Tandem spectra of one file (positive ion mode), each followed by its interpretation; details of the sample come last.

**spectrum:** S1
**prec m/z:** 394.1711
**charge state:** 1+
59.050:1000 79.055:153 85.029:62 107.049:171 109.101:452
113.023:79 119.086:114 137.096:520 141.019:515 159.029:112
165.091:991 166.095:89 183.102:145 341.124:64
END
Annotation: Likely formula C16H24O10 ([M+NH4]+, ion C16H28NO10+). Observed at 126 s.
Annotated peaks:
- 341.124 = C16H21O8+ (2 H2O + NH3 lost)
- 183.102 = C10H15O3+
- 165.091 = C10H13O2+
- 159.029 = C6H7O5+
- 141.019 = C6H5O4+
- 137.096 = C9H13O+
- 119.086 = C9H11+
- 113.023 = C5H5O3+
- 109.101 = C8H13+
- 107.049 = C7H7O+
- 85.029 = C4H5O2+
- 79.055 = C6H7+
- 59.050 = C3H7O+

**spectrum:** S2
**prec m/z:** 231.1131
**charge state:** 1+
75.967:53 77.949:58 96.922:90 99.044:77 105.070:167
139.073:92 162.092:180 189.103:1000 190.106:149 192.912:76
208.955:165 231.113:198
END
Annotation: The ion is C13H15N2O2+. Observed at 157 s.
Candidates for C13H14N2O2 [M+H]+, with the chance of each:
- 9% COc1ccc2[nH]c3c(c2c1)CCN3C(C)=O
- 4% 1-(7-methoxy-2-methyl-1,3-benzodiazepin-3-yl)ethanone, COc1ccc2c(c1)C=CN(C(C)=O)C(C)=N2
- 87% something else
Annotated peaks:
- 231.113 = precursor
- 189.103 = C11H13N2O+ (C2H2O lost)
- 162.092 = C10H12NO+ (C3H3NO lost)
- 105.070 = C8H9+
- 99.044 = C5H7O2+

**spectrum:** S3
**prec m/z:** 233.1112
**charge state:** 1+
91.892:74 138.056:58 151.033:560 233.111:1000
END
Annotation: Likely formula C13H16N2S ([M+H]+, ion C13H17N2S+). Observed at 499 s.
Candidates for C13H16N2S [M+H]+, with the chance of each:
- 27% Rezatomidine, Cc1cccc(C(C)c2c[nH]c(=S)[nH]2)c1C
- 3% N-Cyclohexyl-1,3-benzothiazol-2-amine, c1ccc2sc(NC3CCCCC3)nc2c1
- 70% something else
Annotated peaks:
- 233.111 = precursor
- 151.033 = C7H7N2S+ (C6H10 lost)

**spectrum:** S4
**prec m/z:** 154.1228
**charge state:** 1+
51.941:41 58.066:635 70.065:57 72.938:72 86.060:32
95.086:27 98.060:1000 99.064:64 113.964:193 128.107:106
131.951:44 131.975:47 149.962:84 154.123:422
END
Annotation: The ion is C9H16NO+. Observed at 118 s.
Annotated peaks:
- 154.123 = precursor
- 128.107 = C7H14NO+ (C2H2 lost)
- 98.060 = C5H8NO+ (C4H8 lost)
- 70.065 = C4H8N+ (C5H8O lost)
- 58.066 = C3H8N+ (C6H8O lost)

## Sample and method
Source: Homo sapiens
MS platform: Q Exactive
This injection: material: serum
Project: U19 T1000 Serum Untargeted Metabolomics
MassIVE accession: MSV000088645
